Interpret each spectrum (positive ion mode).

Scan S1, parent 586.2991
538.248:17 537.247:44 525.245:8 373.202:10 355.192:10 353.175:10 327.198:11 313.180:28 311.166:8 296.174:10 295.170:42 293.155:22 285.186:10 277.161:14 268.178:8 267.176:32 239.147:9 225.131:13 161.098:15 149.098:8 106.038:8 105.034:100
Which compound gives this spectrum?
Likely formula C32H40O9 ([M+NH4]+, ion C32H44NO9+). Retention time: 7.5 min.
Fragment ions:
  105.034 C7H5O+
  225.131 C9H21O6+
  239.147 C10H23O6+
  267.176 C19H23O+
  285.186 C19H25O2+
  293.155 C20H21O2+
  295.170 C20H23O2+
  311.166 C20H23O3+
  313.180 C20H25O3+
  353.175 C22H25O4+
  373.202 C22H29O5+
  525.245 C30H37O8+ loss of C2H7NO
  537.247 C31H37O8+ loss of CH7NO

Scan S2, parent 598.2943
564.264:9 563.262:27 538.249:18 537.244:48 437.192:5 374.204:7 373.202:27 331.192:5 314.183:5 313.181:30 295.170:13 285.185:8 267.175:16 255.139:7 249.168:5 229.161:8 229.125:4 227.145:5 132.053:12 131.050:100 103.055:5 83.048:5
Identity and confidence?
Likely formula C33H40O9 ([M+NH4]+, ion C33H44NO9+). Retention time: 7.6 min.
Fragment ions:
  83.048 C5H7O+
  103.055 C8H7+
  131.050 C9H7O+
  227.145 C16H19O+
  229.125 C15H17O2+
  229.161 C16H21O+
  249.168 C12H25O5+
  255.139 C17H19O2+
  267.175 C19H23O+
  285.185 C19H25O2+
  295.170 C20H23O2+
  373.202 C22H29O5+
  437.192 C26H29O6+
  537.244 C31H37O8+ loss of C2H7NO
  563.262 C33H39O8+ loss of H2O + NH3

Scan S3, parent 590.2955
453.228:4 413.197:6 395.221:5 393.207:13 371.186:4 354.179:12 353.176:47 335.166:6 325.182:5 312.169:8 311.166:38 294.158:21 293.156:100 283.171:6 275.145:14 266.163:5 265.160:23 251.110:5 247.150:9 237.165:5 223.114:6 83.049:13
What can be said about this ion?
Composition C31H44NO10+; not identified further. Likely class: Prenol lipids. Retention time: 7.4 min.
Fragment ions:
  83.049 C5H7O+
  223.114 C16H15O+
  237.165 C18H21+
  247.150 C19H19+
  251.110 C10H19O7+
  265.160 C19H21O+
  275.145 C20H19O+
  283.171 C19H23O2+
  371.186 C22H27O5+
  395.221 C25H31O4+
  413.197 C24H29O6+
  453.228 C27H33O6+

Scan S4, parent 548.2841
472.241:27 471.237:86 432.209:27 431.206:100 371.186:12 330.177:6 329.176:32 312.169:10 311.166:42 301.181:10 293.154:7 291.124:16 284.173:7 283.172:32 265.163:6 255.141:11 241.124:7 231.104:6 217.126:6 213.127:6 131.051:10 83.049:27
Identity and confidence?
Likely formula C29H38O9 ([M+NH4]+, ion C29H42NO9+). Retention time: 7.4 min.
Fragment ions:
  83.049 C5H7O+
  213.127 C15H17O+
  241.124 C16H17O2+
  255.141 C10H23O7+
  265.163 C12H25O6+
  291.124 C16H19O5+
  293.154 C20H21O2+
  301.181 C19H25O3+
  329.176 C20H25O4+
  371.186 C22H27O5+
  431.206 C24H31O7+
  471.237 C27H35O7+ loss of C2H7NO2
Possible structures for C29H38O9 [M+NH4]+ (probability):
  CC=C(C)C(=O)OC1C(OC(C)=O)C(C)=CC23OC2(CC(C)C3=O)C(=O)C(C)C(OC(C)=O)C2C1C2(C)C (0.14)
  other (0.86)

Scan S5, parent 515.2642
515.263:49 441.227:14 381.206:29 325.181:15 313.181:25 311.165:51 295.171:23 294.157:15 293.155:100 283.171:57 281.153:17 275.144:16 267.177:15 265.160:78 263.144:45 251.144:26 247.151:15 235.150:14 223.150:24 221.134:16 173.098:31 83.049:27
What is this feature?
Composition C29H39O8+; not identified further. Retention time: 7.6 min.
Fragment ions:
  83.049 C5H7O+
  173.098 C12H13O+
  221.134 C17H17+
  223.150 C17H19+
  235.150 C18H19+
  247.151 C12H23O5+
  251.144 C18H19O+
  263.144 C19H19O+
  265.160 C19H21O+
  267.177 C12H27O6+
  275.144 C20H19O+
  281.153 C19H21O2+
  283.171 C19H23O2+
  293.155 C20H21O2+
  295.171 C20H23O2+
  311.165 C20H23O3+
  313.181 C20H25O3+
  381.206 C24H29O4+
  441.227 C26H33O6+ loss of C3H6O2
  515.263 C29H39O8+ precursor

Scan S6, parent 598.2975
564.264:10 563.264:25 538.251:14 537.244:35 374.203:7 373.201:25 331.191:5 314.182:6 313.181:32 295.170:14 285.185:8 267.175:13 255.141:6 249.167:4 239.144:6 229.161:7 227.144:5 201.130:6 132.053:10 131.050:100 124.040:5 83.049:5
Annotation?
Likely formula C33H40O9 ([M+NH4]+, ion C33H44NO9+). Retention time: 7.6 min.
Fragment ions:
  83.049 C5H7O+
  131.050 C9H7O+
  227.144 C16H19O+
  229.161 C16H21O+
  239.144 C17H19O+
  249.167 C12H25O5+
  255.141 C10H23O7+
  267.175 C19H23O+
  285.185 C19H25O2+
  295.170 C20H23O2+
  313.181 C20H25O3+
  331.191 C20H27O4+
  373.201 C22H29O5+
  537.244 C31H37O8+ loss of C2H7NO
  563.264 C33H39O8+ loss of H2O + NH3
  564.264 C32H38NO8+ loss of CH6O

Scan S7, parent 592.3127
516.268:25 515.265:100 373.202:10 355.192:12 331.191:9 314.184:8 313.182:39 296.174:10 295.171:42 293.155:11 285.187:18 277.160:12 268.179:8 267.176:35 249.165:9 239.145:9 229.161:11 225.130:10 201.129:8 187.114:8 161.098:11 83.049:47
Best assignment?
Composition C31H46NO10+; not identified further. Retention time: 7.6 min.
Fragment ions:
  83.049 C5H7O+
  187.114 C13H15O+
  201.129 C14H17O+
  229.161 C16H21O+
  239.145 C17H19O+
  249.165 C19H21+
  267.176 C19H23O+
  277.160 C20H21O+
  285.187 C19H25O2+
  293.155 C20H21O2+
  331.191 C20H27O4+
  515.265 C29H39O8+ loss of C2H7NO2

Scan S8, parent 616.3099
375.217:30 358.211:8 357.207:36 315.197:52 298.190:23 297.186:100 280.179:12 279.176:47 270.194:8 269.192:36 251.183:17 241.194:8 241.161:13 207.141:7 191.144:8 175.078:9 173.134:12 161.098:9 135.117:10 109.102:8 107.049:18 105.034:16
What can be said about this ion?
Composition C33H46NO10+; not identified further. Retention time: 7.3 min.
Fragment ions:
  105.034 C7H5O+
  107.049 C7H7O+
  109.102 C8H13+
  135.117 C10H15+
  173.134 C13H17+
  191.144 C13H19O+
  241.194 C18H25+
  251.183 C12H27O5+
  269.192 C19H25O+
  297.186 C20H25O2+
  375.217 C22H31O5+

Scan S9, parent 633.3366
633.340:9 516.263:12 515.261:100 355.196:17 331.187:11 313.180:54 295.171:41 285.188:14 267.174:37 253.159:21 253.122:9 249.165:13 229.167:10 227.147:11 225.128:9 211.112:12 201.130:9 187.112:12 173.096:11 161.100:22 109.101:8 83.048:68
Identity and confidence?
Composition C33H49N2O10+; not identified further. Another ion of the same compound would help confirm this. Retention time: 7.6 min.
Fragment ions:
  83.048 C5H7O+
  109.101 C8H13+
  173.096 C12H13O+
  187.112 C13H15O+
  211.112 C15H15O+
  225.128 C16H17O+
  249.165 C19H21+
  253.122 C17H17O2+
  253.159 C18H21O+
  267.174 C19H23O+
  295.171 C20H23O2+
  313.180 C20H25O3+
  355.196 C15H31O9+
  633.340 C33H49N2O10+ precursor

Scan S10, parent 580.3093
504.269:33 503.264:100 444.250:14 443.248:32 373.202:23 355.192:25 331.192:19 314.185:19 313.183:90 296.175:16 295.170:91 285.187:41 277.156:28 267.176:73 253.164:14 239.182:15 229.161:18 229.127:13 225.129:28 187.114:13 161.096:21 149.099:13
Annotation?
Composition C30H46NO10+; not identified further. Likely class: Prenol lipids. Retention time: 7.3 min.
Fragment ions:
  161.096 C11H13O+
  225.129 C16H17O+
  239.182 C18H23+
  253.164 C11H25O6+
  267.176 C19H23O+
  277.156 C20H21O+
  285.187 C19H25O2+
  295.170 C20H23O2+
  331.192 C20H27O4+
  503.264 C28H39O8+ loss of C2H7NO2

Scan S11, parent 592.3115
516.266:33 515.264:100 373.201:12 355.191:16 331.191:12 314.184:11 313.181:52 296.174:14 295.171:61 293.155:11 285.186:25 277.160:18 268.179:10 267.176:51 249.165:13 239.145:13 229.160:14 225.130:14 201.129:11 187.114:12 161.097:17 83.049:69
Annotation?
Likely formula C31H42O10 ([M+NH4]+, ion C31H46NO10+). Retention time: 7.6 min.
Fragment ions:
  83.049 C5H7O+
  161.097 C11H13O+
  229.160 C16H21O+
  239.145 C17H19O+
  249.165 C19H21+
  267.176 C19H23O+
  277.160 C20H21O+
  285.186 C19H25O2+
  293.155 C20H21O2+
  313.181 C20H25O3+
  331.191 C20H27O4+
  355.191 C22H27O4+
  373.201 C22H29O5+
  515.264 C29H39O8+ loss of C2H7NO2

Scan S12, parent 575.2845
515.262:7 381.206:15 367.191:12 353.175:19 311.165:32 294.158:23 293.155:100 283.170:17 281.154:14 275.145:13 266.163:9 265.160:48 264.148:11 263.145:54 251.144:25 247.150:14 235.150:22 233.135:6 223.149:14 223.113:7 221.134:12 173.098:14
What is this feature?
Composition C31H43O10+; not identified further. Another ion of the same compound would help confirm this. Retention time: 7.7 min.
Fragment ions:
  173.098 C12H13O+
  221.134 C17H17+
  223.113 C16H15O+
  223.149 C17H19+
  233.135 C18H17+
  235.150 C18H19+
  247.150 C19H19+
  251.144 C18H19O+
  263.145 C19H19O+
  265.160 C19H21O+
  275.145 C20H19O+
  281.154 C19H21O2+
  283.170 C19H23O2+
  293.155 C20H21O2+
  311.165 C20H23O3+
  353.175 C22H25O4+
  367.191 C23H27O4+
  381.206 C24H29O4+
  515.262 C29H39O8+ loss of C2H4O2

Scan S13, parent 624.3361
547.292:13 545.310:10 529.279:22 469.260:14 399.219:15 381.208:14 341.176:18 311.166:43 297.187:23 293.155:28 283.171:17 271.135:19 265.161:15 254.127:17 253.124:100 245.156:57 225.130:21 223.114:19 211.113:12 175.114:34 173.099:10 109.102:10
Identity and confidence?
Composition C32H50NO11+; not identified further. Retention time: 7.3 min.
Fragment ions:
  109.102 C8H13+
  211.113 C15H15O+
  245.156 C16H21O2+
  253.124 C17H17O2+
  283.171 C19H23O2+
  293.155 C20H21O2+
  297.187 C20H25O2+
  341.176 C21H25O4+
  381.208 C17H33O9+
  469.260 C21H41O11+
  529.279 C30H41O8+ loss of C2H9NO3
  545.310 C31H45O8+ loss of CH5NO3
  547.292 C30H43O9+ loss of C2H7NO2

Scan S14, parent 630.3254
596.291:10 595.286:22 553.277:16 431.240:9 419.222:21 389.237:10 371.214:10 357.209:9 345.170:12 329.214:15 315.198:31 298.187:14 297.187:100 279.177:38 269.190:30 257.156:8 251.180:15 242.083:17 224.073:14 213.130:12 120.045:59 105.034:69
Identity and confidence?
Composition C34H48NO10+; not identified further. Retention time: 7.6 min.
Fragment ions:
  105.034 C7H5O+
  224.073 C14H10NO2+
  242.083 C14H12NO3+
  251.180 C19H23+
  269.190 C19H25O+
  279.177 C13H27O6+
  297.187 C20H25O2+
  345.170 C20H25O5+
  431.240 C25H35O6+
  553.277 C32H41O8+ loss of C2H7NO2
  595.286 C34H43O9+ loss of H2O + NH3

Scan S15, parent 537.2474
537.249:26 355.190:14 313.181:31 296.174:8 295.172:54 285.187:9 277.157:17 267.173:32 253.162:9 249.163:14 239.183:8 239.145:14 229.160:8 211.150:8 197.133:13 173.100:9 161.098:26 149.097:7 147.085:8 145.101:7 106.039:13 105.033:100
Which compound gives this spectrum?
Composition C31H37O8+; not identified further. Retention time: 7.5 min.
Fragment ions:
  105.033 C7H5O+
  145.101 C11H13+
  149.097 C10H13O+
  197.133 C15H17+
  211.150 C16H19+
  229.160 C16H21O+
  249.163 C19H21+
  253.162 C11H25O6+
  267.173 C19H23O+
  277.157 C20H21O+
  285.187 C19H25O2+
  313.181 C20H25O3+
  355.190 C22H27O4+
  537.249 C31H37O8+ precursor

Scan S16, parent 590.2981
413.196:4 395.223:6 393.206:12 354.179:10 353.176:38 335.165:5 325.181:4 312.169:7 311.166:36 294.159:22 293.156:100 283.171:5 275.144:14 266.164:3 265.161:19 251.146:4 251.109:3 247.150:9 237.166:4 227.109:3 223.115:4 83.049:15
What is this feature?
Composition C31H44NO10+; not identified further. Likely class: Prenol lipids. Retention time: 7.4 min.
Fragment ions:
  83.049 C5H7O+
  237.166 C18H21+
  247.150 C19H19+
  251.146 C11H23O6+
  265.161 C19H21O+
  275.144 C20H19O+
  283.171 C19H23O2+
  325.181 C21H25O3+
  335.165 C22H23O3+
  393.206 C25H29O4+
  413.196 C24H29O6+

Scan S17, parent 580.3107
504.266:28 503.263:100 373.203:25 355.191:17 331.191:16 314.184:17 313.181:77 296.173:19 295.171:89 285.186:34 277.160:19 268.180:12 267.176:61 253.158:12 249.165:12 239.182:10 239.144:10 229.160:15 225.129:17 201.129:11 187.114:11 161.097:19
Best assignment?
Likely formula C30H42O10 ([M+NH4]+, ion C30H46NO10+). Likely class: Prenol lipids. Retention time: 7.4 min.
Fragment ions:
  161.097 C11H13O+
  201.129 C14H17O+
  225.129 C16H17O+
  229.160 C16H21O+
  239.144 C17H19O+
  249.165 C19H21+
  253.158 C18H21O+
  267.176 C19H23O+
  277.160 C20H21O+
  285.186 C19H25O2+
  313.181 C20H25O3+
  331.191 C20H27O4+
  355.191 C22H27O4+
  503.263 C28H39O8+ loss of C2H7NO2

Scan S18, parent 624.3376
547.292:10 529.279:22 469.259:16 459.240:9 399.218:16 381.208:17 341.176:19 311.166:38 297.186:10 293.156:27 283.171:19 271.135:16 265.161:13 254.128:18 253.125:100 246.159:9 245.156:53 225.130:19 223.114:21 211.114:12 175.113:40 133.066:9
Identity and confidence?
Likely formula C32H46O11 ([M+NH4]+, ion C32H50NO11+). Retention time: 7.3 min.
Fragment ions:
  133.066 C9H9O+
  175.113 C12H15O+
  245.156 C16H21O2+
  283.171 C19H23O2+
  297.186 C20H25O2+
  311.166 C20H23O3+
  381.208 C17H33O9+
  459.240 C26H35O7+
  469.259 C21H41O11+
  529.279 C30H41O8+ loss of C2H9NO3
  547.292 C30H43O9+ loss of C2H7NO2

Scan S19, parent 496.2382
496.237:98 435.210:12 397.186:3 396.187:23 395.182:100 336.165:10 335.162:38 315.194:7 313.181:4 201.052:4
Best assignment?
No annotation. Retention time: 7.5 min.

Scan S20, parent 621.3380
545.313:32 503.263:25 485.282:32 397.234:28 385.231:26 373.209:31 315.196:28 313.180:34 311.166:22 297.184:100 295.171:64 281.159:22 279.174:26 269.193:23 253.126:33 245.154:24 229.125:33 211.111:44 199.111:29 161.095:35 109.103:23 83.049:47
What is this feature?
Composition C32H49N2O10+; not identified further. Another ion of the same compound would help confirm this. Retention time: 7.4 min.
Fragment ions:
  83.049 C5H7O+
  161.095 C11H13O+
  199.111 C14H15O+
  211.111 C15H15O+
  245.154 C16H21O2+
  253.126 C10H21O7+
  279.174 C20H23O+
  281.159 C12H25O7+
  297.184 C20H25O2+
  313.180 C20H25O3+
  315.196 C20H27O3+
  385.231 C19H33N2O6+
  545.313 C31H45O8+ loss of CH4N2O2

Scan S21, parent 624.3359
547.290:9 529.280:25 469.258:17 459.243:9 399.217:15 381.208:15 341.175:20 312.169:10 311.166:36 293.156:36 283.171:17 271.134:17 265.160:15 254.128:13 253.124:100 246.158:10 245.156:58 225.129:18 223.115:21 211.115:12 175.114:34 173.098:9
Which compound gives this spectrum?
Composition C32H50NO11+; not identified further. Retention time: 7.2 min.
Fragment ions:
  211.115 C8H19O6+
  223.115 C9H19O6+
  225.129 C16H17O+
  245.156 C16H21O2+
  253.124 C17H17O2+
  265.160 C19H21O+
  341.175 C21H25O4+
  381.208 C17H33O9+
  529.280 C30H41O8+ loss of C2H9NO3
  547.290 C30H43O9+ loss of C2H7NO2

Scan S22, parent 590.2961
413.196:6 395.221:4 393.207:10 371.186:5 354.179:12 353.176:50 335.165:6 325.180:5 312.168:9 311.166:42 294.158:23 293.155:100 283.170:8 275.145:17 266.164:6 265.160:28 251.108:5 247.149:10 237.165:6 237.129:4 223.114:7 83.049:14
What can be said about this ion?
Likely formula C31H40O10 ([M+NH4]+, ion C31H44NO10+). Likely class: Prenol lipids. Retention time: 7.4 min.
Fragment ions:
  83.049 C5H7O+
  223.114 C16H15O+
  237.129 C17H17O+
  237.165 C18H21+
  247.149 C19H19+
  251.108 C17H15O2+
  265.160 C19H21O+
  283.170 C19H23O2+
  325.180 C21H25O3+
  335.165 C22H23O3+
  395.221 C25H31O4+
  413.196 C24H29O6+

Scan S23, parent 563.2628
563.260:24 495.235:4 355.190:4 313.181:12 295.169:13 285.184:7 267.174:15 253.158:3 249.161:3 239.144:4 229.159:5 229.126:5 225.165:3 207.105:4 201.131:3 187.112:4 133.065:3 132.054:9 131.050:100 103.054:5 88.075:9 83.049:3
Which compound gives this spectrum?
Composition C33H39O8+; not identified further. Retention time: 7.6 min.
Fragment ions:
  103.054 C8H7+
  131.050 C9H7O+
  187.112 C13H15O+
  229.159 C16H21O+
  267.174 C19H23O+
  285.184 C19H25O2+
  295.169 C20H23O2+
  355.190 C22H27O4+
  563.260 C33H39O8+ precursor

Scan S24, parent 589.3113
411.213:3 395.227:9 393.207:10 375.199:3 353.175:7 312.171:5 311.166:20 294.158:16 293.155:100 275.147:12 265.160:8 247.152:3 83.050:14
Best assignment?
Composition C31H45N2O9+; not identified further. Another ion of the same compound would help confirm this. Retention time: 7.3 min.
Fragment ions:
  83.050 C5H7O+
  265.160 C19H21O+
  275.147 C13H23O6+
  293.155 C20H21O2+
  353.175 C22H25O4+
  395.227 C18H35O9+

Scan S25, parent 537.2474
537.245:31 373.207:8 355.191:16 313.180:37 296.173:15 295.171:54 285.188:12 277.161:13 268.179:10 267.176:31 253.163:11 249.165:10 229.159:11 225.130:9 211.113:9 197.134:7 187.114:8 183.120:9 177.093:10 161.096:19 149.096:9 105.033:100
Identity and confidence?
Composition C31H37O8+; not identified further. Retention time: 7.5 min.
Fragment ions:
  105.033 C7H5O+
  149.096 C10H13O+
  161.096 C11H13O+
  211.113 C15H15O+
  225.130 C9H21O6+
  229.159 C16H21O+
  249.165 C19H21+
  253.163 C11H25O6+
  267.176 C19H23O+
  295.171 C20H23O2+
  313.180 C20H25O3+
  355.191 C22H27O4+
  537.245 C31H37O8+ precursor

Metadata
Acquired on: Maxis II q-TOF
Preparation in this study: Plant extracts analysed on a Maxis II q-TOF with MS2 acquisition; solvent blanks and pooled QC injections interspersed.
Run type: pooled QC
Title: Various plant parts
Accession: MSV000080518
